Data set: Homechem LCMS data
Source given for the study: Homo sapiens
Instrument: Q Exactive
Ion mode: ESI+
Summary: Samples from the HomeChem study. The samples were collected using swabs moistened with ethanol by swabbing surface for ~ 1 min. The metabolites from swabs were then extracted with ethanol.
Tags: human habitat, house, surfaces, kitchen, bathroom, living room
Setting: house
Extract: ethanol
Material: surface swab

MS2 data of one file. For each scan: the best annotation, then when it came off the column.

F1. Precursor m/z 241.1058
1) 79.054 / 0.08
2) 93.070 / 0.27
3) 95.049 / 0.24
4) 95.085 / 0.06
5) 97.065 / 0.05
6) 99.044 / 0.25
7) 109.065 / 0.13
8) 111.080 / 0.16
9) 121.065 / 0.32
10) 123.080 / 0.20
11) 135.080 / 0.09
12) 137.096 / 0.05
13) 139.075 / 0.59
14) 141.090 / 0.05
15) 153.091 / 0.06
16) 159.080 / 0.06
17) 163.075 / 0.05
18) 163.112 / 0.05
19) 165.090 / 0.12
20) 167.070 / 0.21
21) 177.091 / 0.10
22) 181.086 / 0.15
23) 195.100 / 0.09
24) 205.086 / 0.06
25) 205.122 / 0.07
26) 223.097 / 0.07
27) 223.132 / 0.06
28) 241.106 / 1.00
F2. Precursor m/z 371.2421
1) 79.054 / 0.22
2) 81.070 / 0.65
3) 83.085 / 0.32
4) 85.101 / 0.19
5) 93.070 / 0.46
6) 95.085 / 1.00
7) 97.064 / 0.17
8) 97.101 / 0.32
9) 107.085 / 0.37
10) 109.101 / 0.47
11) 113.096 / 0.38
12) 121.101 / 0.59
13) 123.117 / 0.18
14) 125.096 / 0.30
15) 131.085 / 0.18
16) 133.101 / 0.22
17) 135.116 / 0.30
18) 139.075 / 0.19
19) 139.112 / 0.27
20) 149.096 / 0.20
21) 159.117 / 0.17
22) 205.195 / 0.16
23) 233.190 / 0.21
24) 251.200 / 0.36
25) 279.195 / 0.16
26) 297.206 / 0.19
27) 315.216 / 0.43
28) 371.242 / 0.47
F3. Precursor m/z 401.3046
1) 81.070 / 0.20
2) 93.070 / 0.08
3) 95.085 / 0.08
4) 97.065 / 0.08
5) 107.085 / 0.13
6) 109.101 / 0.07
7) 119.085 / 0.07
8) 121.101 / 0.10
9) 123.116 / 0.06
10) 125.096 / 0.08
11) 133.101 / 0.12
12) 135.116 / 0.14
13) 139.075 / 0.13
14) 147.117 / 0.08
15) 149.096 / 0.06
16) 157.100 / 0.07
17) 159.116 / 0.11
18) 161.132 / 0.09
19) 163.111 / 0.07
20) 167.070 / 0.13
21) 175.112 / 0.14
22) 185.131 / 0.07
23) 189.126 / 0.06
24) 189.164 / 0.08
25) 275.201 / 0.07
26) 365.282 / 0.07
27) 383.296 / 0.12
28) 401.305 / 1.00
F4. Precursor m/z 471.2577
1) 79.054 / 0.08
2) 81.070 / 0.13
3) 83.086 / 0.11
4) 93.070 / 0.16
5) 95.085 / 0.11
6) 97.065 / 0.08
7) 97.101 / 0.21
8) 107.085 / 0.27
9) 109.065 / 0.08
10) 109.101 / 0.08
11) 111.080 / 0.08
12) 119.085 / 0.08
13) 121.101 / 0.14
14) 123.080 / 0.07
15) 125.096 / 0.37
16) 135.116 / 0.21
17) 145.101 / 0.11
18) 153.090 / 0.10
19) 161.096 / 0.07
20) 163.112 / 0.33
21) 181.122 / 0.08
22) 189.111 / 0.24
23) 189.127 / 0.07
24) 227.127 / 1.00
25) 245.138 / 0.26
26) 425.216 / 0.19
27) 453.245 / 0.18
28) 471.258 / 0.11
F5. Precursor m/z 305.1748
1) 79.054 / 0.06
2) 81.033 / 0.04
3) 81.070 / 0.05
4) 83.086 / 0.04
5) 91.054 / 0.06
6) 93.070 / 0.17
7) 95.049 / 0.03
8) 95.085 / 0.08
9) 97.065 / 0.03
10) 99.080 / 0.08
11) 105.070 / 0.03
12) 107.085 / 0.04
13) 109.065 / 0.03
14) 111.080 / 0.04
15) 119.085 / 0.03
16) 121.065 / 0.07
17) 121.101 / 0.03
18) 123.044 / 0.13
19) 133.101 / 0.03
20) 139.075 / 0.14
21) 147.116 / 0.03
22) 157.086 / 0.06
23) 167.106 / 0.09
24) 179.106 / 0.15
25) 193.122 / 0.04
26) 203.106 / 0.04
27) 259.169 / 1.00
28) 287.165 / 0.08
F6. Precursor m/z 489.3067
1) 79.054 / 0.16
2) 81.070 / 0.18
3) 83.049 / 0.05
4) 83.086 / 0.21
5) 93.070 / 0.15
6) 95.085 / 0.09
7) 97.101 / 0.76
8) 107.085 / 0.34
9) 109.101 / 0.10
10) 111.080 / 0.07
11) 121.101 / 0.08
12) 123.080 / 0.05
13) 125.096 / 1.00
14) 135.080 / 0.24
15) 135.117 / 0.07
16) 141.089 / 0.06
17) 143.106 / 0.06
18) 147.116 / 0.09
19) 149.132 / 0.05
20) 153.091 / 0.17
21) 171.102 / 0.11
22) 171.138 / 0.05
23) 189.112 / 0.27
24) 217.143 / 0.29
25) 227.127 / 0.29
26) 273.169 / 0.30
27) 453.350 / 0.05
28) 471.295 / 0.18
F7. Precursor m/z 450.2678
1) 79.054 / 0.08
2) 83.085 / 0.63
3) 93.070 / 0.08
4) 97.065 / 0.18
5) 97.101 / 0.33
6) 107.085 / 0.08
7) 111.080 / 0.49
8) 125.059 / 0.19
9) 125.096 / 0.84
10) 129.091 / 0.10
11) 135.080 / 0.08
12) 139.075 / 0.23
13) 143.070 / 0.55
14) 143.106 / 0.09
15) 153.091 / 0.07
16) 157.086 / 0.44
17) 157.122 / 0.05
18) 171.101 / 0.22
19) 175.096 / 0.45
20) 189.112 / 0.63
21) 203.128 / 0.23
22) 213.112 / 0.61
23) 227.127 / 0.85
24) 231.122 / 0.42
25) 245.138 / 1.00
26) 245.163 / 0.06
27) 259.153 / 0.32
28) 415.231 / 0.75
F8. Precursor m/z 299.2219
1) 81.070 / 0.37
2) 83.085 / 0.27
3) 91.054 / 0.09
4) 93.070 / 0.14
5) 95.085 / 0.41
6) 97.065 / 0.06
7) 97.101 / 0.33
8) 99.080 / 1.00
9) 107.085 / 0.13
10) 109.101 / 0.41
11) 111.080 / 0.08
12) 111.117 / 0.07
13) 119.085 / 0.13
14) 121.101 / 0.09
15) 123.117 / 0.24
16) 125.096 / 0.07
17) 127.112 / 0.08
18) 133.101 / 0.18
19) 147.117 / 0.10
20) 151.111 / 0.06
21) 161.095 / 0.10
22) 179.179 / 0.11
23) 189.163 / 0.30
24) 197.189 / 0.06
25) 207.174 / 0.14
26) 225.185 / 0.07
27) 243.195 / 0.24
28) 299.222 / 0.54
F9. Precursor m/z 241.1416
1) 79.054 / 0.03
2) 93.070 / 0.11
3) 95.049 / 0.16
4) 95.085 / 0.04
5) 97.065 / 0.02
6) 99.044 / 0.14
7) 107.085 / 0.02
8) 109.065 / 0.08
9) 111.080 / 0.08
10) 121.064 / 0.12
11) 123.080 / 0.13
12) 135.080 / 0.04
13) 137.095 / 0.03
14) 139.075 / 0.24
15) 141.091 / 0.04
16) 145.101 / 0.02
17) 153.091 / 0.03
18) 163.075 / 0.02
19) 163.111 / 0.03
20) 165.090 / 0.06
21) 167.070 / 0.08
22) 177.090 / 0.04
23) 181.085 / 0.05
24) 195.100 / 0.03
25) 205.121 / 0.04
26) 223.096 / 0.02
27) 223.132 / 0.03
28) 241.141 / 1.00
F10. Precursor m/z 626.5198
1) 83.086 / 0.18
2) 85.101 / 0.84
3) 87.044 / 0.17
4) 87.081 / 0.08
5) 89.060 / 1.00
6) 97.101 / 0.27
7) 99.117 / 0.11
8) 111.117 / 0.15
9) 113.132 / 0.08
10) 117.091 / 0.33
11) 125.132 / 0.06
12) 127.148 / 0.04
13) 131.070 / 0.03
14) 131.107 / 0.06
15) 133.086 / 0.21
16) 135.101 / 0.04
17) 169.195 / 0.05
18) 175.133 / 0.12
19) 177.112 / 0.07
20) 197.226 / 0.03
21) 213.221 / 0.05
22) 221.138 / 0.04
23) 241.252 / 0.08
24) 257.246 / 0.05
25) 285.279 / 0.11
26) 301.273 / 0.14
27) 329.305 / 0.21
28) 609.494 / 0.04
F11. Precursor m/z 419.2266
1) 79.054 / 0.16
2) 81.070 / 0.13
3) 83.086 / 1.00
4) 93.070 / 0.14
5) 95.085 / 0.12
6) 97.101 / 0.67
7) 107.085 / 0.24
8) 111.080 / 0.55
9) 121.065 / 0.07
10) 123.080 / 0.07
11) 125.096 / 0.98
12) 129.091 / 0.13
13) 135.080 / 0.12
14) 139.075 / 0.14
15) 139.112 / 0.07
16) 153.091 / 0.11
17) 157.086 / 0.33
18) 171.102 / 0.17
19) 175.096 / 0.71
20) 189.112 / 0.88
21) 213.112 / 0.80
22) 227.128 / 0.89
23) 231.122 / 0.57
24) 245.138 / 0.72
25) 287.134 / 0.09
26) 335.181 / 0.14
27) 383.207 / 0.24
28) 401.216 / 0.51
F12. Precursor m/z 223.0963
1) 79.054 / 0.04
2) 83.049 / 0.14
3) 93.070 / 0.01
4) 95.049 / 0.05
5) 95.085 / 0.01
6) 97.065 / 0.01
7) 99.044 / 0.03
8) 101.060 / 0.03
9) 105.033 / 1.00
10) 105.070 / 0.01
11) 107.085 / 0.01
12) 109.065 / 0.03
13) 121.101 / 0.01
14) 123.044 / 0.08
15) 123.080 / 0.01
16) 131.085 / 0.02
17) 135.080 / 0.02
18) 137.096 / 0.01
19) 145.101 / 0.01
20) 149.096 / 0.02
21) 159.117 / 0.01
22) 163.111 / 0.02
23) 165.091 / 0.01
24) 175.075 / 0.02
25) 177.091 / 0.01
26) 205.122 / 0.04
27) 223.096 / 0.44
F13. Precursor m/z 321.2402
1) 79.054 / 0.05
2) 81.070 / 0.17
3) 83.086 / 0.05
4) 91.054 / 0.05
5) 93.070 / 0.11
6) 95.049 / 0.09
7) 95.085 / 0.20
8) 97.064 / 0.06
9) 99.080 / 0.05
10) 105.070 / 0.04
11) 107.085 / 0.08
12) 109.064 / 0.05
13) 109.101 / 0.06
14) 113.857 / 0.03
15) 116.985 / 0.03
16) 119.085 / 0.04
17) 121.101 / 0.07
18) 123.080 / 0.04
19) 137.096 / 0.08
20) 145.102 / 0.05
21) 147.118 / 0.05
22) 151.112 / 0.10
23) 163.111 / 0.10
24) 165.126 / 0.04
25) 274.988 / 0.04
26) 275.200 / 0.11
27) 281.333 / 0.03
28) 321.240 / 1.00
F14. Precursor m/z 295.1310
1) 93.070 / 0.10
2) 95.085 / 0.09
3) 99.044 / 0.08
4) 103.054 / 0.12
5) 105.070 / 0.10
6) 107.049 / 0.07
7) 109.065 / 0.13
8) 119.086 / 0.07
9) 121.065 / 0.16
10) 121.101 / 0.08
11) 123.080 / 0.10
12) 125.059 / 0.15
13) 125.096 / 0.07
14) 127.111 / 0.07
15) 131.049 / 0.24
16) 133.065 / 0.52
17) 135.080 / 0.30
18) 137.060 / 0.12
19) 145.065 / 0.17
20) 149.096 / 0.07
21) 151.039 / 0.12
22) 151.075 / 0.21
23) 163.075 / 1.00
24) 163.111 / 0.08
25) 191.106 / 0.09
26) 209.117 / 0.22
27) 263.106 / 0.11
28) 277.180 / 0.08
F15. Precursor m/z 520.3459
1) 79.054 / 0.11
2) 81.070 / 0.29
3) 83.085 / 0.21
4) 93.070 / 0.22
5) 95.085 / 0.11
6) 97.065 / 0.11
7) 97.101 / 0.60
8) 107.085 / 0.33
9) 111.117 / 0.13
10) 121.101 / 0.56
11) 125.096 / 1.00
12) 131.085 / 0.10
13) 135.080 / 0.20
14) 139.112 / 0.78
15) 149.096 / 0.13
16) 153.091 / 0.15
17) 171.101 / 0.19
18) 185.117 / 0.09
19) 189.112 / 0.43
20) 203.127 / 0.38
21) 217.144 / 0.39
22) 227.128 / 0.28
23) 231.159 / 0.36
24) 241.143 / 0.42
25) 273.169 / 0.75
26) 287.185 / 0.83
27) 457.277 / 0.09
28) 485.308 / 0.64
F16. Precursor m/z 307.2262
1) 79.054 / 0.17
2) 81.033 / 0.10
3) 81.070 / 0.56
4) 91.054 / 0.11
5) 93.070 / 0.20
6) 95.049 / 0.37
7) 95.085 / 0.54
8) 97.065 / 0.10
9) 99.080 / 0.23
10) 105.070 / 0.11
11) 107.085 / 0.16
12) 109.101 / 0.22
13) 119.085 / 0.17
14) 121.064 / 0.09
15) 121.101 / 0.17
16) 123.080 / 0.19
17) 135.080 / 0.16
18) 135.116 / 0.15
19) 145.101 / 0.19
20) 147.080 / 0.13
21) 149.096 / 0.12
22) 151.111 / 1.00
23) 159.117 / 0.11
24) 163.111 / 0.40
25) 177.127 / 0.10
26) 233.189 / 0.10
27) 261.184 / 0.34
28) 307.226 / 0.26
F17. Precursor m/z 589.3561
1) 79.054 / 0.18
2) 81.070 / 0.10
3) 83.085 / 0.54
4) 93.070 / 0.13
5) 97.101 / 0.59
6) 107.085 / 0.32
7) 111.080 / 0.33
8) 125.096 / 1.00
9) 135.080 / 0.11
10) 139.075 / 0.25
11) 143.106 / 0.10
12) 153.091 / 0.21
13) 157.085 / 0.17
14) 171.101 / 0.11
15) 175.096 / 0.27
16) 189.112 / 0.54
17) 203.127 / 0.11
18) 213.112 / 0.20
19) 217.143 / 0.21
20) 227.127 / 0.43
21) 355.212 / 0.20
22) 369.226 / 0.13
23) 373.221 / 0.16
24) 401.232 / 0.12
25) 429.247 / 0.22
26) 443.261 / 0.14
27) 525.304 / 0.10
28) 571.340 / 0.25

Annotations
F1 (241.1058): Tentative composition C12H17O5+. Estimated probability 0.80. It comes off at 2.0 min.
Annotated peaks: 241.106 = C12H17O5+ (precursor); 223.097 = C12H15O4+ (H2O lost); 205.086 = C12H13O3+ (2 H2O lost); 195.100 = C11H15O3+ (CH2O2 lost); 181.086 = C10H13O3+ (C2H4O2 lost); 177.091 = C11H13O2+ (CH2O2 + H2O lost); 167.070 = C9H11O3+ (C3H6O2 lost); 165.090 = C10H13O2+ (C2H4O3 lost); 163.112 = C11H15O+ (CH2O4 lost); 163.075 = C10H11O2+ (C2H6O3 lost); 159.080 = C11H11O+ (CH6O4 lost); 153.091 = C9H13O2+ (C3H4O3 lost); 141.090 = C8H13O2+; 139.075 = C8H11O2+; 137.096 = C9H13O+; 121.065 = C8H9O+; 111.080 = C7H11O+; 109.065 = C7H9O+; 99.044 = C5H7O2+; 97.065 = C6H9O+; 95.085 = C7H11+; 95.049 = C6H7O+; 93.070 = C7H9+; 79.054 = C6H7+
F2 (371.2421): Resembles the [M+H]+ spectrum of a known compound (O=C(O)CCCCCCCCCCC(=O)CCCCC(=O)O, m/z 315.2166); the precursor differs by +C3H4O. Ion C20H35O6+, neutral C20H34O6. The link is tentative. It comes off at 4.6 min.
Annotated peaks: 371.242 = C20H35O6+ (precursor); 297.206 = C17H29O4+ (C3H6O2 lost); 279.195 = C17H27O3+ (C3H8O3 lost); 251.200 = C16H27O2+; 233.190 = C16H25O+; 159.117 = C12H15+; 149.096 = C10H13O+; 139.112 = C9H15O+; 135.116 = C10H15+; 133.101 = C10H13+; 131.085 = C10H11+; 123.117 = C9H15+; 121.101 = C9H13+; 109.101 = C8H13+; 107.085 = C8H11+; 97.101 = C7H13+; 97.064 = C6H9O+; 95.085 = C7H11+; 93.070 = C7H9+; 83.085 = C6H11+; 81.070 = C6H9+; 79.054 = C6H7+
F3 (401.3046): Composition C26H41O3+; not identified further. Likely class: Steroids and steroid derivatives. It comes off at 5.9 min.
Annotated peaks: 401.305 = C26H41O3+ (precursor); 383.296 = C26H39O2+ (H2O lost); 365.282 = C26H37O+ (2 H2O lost); 275.201 = C18H27O2+; 189.164 = C14H21+; 189.126 = C13H17O+; 185.131 = C14H17+; 175.112 = C12H15O+; 167.070 = C9H11O3+; 163.111 = C11H15O+; 161.132 = C12H17+; 159.116 = C12H15+; 157.100 = C12H13+; 149.096 = C10H13O+; 147.117 = C11H15+; 139.075 = C8H11O2+; 135.116 = C10H15+; 133.101 = C10H13+; 123.116 = C9H15+; 121.101 = C9H13+; 119.085 = C9H11+; 109.101 = C8H13+; 107.085 = C8H11+; 97.065 = C6H9O+; 95.085 = C7H11+; 93.070 = C7H9+; 81.070 = C6H9+
Candidates for C26H40O3 [M+H]+, with the chance of each: 0.07 CCC(=O)CCC(C)C1CCC2C3CCC4=CC(=O)CCC4(C)C3(O)CCC12C; 0.06 CCC(=O)CCC(C)C1CCC2C3C(=O)C=C4CC(O)CCC4(C)C3CCC12C (in silico); 0.87 other
F4 (471.2577): Tentative composition C24H39O9+. It comes off at 4.8 min.
Annotated peaks: 471.258 = C24H39O9+ (precursor); 425.216 = C22H33O8+ (C2H6O lost); 245.138 = C12H21O5+; 227.127 = C12H19O4+; 189.127 = C13H17O+; 189.111 = C9H17O4+; 181.122 = C11H17O2+; 163.112 = C11H15O+; 161.096 = C11H13O+; 153.090 = C9H13O2+; 145.101 = C11H13+; 135.116 = C10H15+; 121.101 = C9H13+; 119.085 = C9H11+; 111.080 = C7H11O+; 109.101 = C8H13+; 109.065 = C7H9O+; 107.085 = C8H11+; 97.101 = C7H13+; 97.065 = C6H9O+; 95.085 = C7H11+; 93.070 = C7H9+; 83.086 = C6H11+; 81.070 = C6H9+; 79.054 = C6H7+
F5 (305.1748): Composition C18H25O4+; not identified further. Estimated probability 0.97. It comes off at 6.4 min.
Annotated peaks: 287.165 = C18H23O3+ (H2O lost); 259.169 = C17H23O2+ (CH2O2 lost); 203.106 = C13H15O2+; 193.122 = C12H17O2+; 179.106 = C11H15O2+; 167.106 = C10H15O2+; 157.086 = C8H13O3+; 139.075 = C8H11O2+; 123.044 = C7H7O2+; 121.065 = C8H9O+; 99.080 = C6H11O+; 95.085 = C7H11+; 93.070 = C7H9+; 91.054 = C7H7+; 81.070 = C6H9+; 79.054 = C6H7+
F6 (489.3067): C25H45O9+; most likely C25H44O9 as [M+H]+. No structure assigned. It comes off at 6.2 min.
Annotated peaks: 471.295 = C25H43O8+ (H2O lost); 273.169 = C14H25O5+; 227.127 = C12H19O4+; 217.143 = C11H21O4+; 189.112 = C9H17O4+; 171.138 = C10H19O2+; 171.102 = C9H15O3+; 153.091 = C9H13O2+; 149.132 = C11H17+; 147.116 = C11H15+; 143.106 = C8H15O2+; 135.117 = C10H15+; 121.101 = C9H13+; 111.080 = C7H11O+; 109.101 = C8H13+; 107.085 = C8H11+; 97.101 = C7H13+; 95.085 = C7H11+; 93.070 = C7H9+; 83.086 = C6H11+; 83.049 = C5H7O+; 81.070 = C6H9+; 79.054 = C6H7+
Candidates for C25H44O9 [M+H]+, with the chance of each: 0.05 CCCCOC(=O)CCCCCCCC(=O)OC(CO)COC(=O)CCCCCCCC(=O)O; 0.05 CCOC(=O)CCCCCCCC(=O)OCC(O)COC(=O)CCCCCCCC(=O)OCC (in silico); 0.90 other
F7 (450.2678): Composition C21H40NO9+; not identified further. It comes off at 4.7 min.
Annotated peaks: 415.231 = C21H35O8+ (H2O + NH3 lost); 259.153 = C13H23O5+; 245.138 = C12H21O5+; 231.122 = C11H19O5+; 227.127 = C12H19O4+; 213.112 = C11H17O4+; 203.128 = C10H19O4+; 189.112 = C9H17O4+; 175.096 = C8H15O4+; 171.101 = C9H15O3+; 157.122 = C9H17O2+; 157.086 = C8H13O3+; 153.091 = C9H13O2+; 143.106 = C8H15O2+; 143.070 = C7H11O3+; 139.075 = C8H11O2+; 129.091 = C7H13O2+; 125.059 = C7H9O2+; 111.080 = C7H11O+; 107.085 = C8H11+; 97.101 = C7H13+; 97.065 = C6H9O+; 93.070 = C7H9+; 83.085 = C6H11+; 79.054 = C6H7+
F8 (299.2219): Tentative composition C17H31O4+. Another ion of the same compound would help confirm this. Estimated probability 0.87. It comes off at 5.0 min.
Annotated peaks: 299.222 = C17H31O4+ (precursor); 243.195 = C14H27O3+ (C3H4O lost); 225.185 = C14H25O2+ (C3H6O2 lost); 207.174 = C14H23O+ (C3H8O3 lost); 197.189 = C13H25O+; 189.163 = C14H21+; 179.179 = C13H23+; 161.095 = C11H13O+; 151.111 = C10H15O+; 147.117 = C11H15+; 133.101 = C10H13+; 127.112 = C8H15O+; 123.117 = C9H15+; 121.101 = C9H13+; 119.085 = C9H11+; 111.117 = C8H15+; 111.080 = C7H11O+; 109.101 = C8H13+; 107.085 = C8H11+; 99.080 = C6H11O+; 97.101 = C7H13+; 97.065 = C6H9O+; 95.085 = C7H11+; 93.070 = C7H9+; 91.054 = C7H7+; 83.085 = C6H11+; 81.070 = C6H9+
F9 (241.1416): Ion C9H17N6O2+; neutral C9H16N6O2, RDBE 5; structure open. It comes off at 2.0 min.
Annotated peaks: 241.141 = C9H17N6O2+ (precursor); 137.095 = C7H11N3+•; 99.044 = C5H7O2+
F10 (626.5198): C33H72NO9+; most likely C33H68O9 as [M+NH4]+. No structure assigned. Likely class: Organooxygen compounds. Estimated probability 0.99. It comes off at 7.9 min.
Annotated peaks: 329.305 = C20H41O3+; 301.273 = C18H37O3+; 285.279 = C18H37O2+; 257.246 = C16H33O2+; 241.252 = C16H33O+; 213.221 = C14H29O+; 175.133 = C9H19O3+; 169.195 = C12H25+; 131.107 = C7H15O2+; 127.148 = C9H19+; 125.132 = C9H17+; 117.091 = C6H13O2+; 113.132 = C8H17+; 111.117 = C8H15+; 99.117 = C7H15+; 97.101 = C7H13+; 87.081 = C5H11O+; 87.044 = C4H7O2+; 85.101 = C6H13+; 83.086 = C6H11+
F11 (419.2266): Tentative composition C20H35O9+. Another ion of the same compound would help confirm this. It comes off at 4.1 min.
Annotated peaks: 401.216 = C20H33O8+ (H2O lost); 383.207 = C20H31O7+ (2 H2O lost); 287.134 = C10H23O9+; 245.138 = C12H21O5+; 231.122 = C11H19O5+; 227.128 = C12H19O4+; 213.112 = C11H17O4+; 189.112 = C9H17O4+; 175.096 = C8H15O4+; 171.102 = C9H15O3+; 157.086 = C8H13O3+; 153.091 = C9H13O2+; 139.112 = C9H15O+; 139.075 = C8H11O2+; 129.091 = C7H13O2+; 121.065 = C8H9O+; 111.080 = C7H11O+; 107.085 = C8H11+; 97.101 = C7H13+; 95.085 = C7H11+; 93.070 = C7H9+; 83.086 = C6H11+; 81.070 = C6H9+; 79.054 = C6H7+
F12 (223.0963): Composition C12H15O4+; not identified further. Likely class: Benzene and substituted derivatives. Estimated probability 1.00. It comes off at 4.5 min.
Annotated peaks: 223.096 = C12H15O4+ (precursor); 123.044 = C7H7O2+; 105.033 = C7H5O+; 95.049 = C6H7O+; 83.049 = C5H7O+; 79.054 = C6H7+
F13 (321.2402): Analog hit: FA 18:3 methyl ester | [M+H]+ | delta +27.9949 | +CO. So [M+H]+ of C20H32O3. The scaffold is a hypothesis. It comes off at 7.2 min.
Annotated peaks: 321.240 = C20H33O3+ (precursor); 165.126 = C11H17O+; 163.111 = C11H15O+; 151.112 = C10H15O+; 137.096 = C9H13O+; 121.101 = C9H13+; 119.085 = C9H11+; 109.101 = C8H13+; 109.064 = C7H9O+; 107.085 = C8H11+; 105.070 = C8H9+; 99.080 = C6H11O+; 97.064 = C6H9O+; 95.085 = C7H11+; 95.049 = C6H7O+; 93.070 = C7H9+; 91.054 = C7H7+; 83.086 = C6H11+; 81.070 = C6H9+; 79.054 = C6H7+
F14 (295.1310): Composition C19H19O3+; not identified further. Estimated probability 0.99. It comes off at 3.0 min.
Annotated peaks: 263.106 = C18H15O2+ (CH4O lost); 191.106 = C12H15O2+; 163.111 = C11H15O+; 163.075 = C10H11O2+; 151.075 = C9H11O2+; 151.039 = C8H7O3+; 149.096 = C10H13O+; 145.065 = C10H9O+; 137.060 = C8H9O2+; 133.065 = C9H9O+; 131.049 = C9H7O+; 125.059 = C7H9O2+; 121.101 = C9H13+; 121.065 = C8H9O+; 119.086 = C9H11+; 109.065 = C7H9O+; 107.049 = C7H7O+; 105.070 = C8H9+; 103.054 = C8H7+; 99.044 = C5H7O2+; 95.085 = C7H11+; 93.070 = C7H9+
F15 (520.3459): C26H50NO9+; most likely C26H46O9 as [M+NH4]+. No structure assigned. Likely class: Glycerolipids. Estimated probability 0.93. It comes off at 6.4 min.
Annotated peaks: 485.308 = C26H45O8+ (H2O + NH3 lost); 457.277 = C24H41O8+ (C2H9NO lost); 287.185 = C15H27O5+; 273.169 = C14H25O5+; 241.143 = C13H21O4+; 231.159 = C12H23O4+; 227.128 = C12H19O4+; 217.144 = C11H21O4+; 203.127 = C10H19O4+; 189.112 = C9H17O4+; 185.117 = C10H17O3+; 171.101 = C9H15O3+; 153.091 = C9H13O2+; 149.096 = C10H13O+; 139.112 = C9H15O+; 131.085 = C10H11+; 121.101 = C9H13+; 111.117 = C8H15+; 107.085 = C8H11+; 97.101 = C7H13+; 97.065 = C6H9O+; 95.085 = C7H11+; 93.070 = C7H9+; 83.085 = C6H11+; 81.070 = C6H9+; 79.054 = C6H7+
F16 (307.2262): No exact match. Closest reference: FA 18:2;O ([M+H-H2O]+ 279.2319), shifted by +27.9949 (+CO). That gives C19H31O3+. Treat the relationship as a lead only. It comes off at 5.9 min.
Annotated peaks: 307.226 = C19H31O3+ (precursor); 177.127 = C12H17O+; 163.111 = C11H15O+; 159.117 = C12H15+; 151.111 = C10H15O+; 149.096 = C10H13O+; 147.080 = C10H11O+; 145.101 = C11H13+; 135.116 = C10H15+; 121.101 = C9H13+; 121.064 = C8H9O+; 119.085 = C9H11+; 109.101 = C8H13+; 107.085 = C8H11+; 105.070 = C8H9+; 99.080 = C6H11O+; 97.065 = C6H9O+; 95.085 = C7H11+; 95.049 = C6H7O+; 93.070 = C7H9+; 91.054 = C7H7+; 81.070 = C6H9+; 79.054 = C6H7+
F17 (589.3561): C30H53O11+; most likely C30H52O11 as [M+H]+. No structure assigned. Estimated probability 0.94. It comes off at 5.7 min.
Annotated peaks: 525.304 = C28H45O9+ (C2H8O2 lost); 443.261 = C23H39O8+; 429.247 = C22H37O8+; 373.221 = C19H33O7+; 369.226 = C20H33O6+; 355.212 = C19H31O6+; 227.127 = C12H19O4+; 217.143 = C11H21O4+; 213.112 = C11H17O4+; 203.127 = C10H19O4+; 189.112 = C9H17O4+; 175.096 = C8H15O4+; 171.101 = C9H15O3+; 157.085 = C8H13O3+; 153.091 = C9H13O2+; 143.106 = C8H15O2+; 139.075 = C8H11O2+; 111.080 = C7H11O+; 107.085 = C8H11+; 97.101 = C7H13+; 93.070 = C7H9+; 83.085 = C6H11+; 81.070 = C6H9+; 79.054 = C6H7+
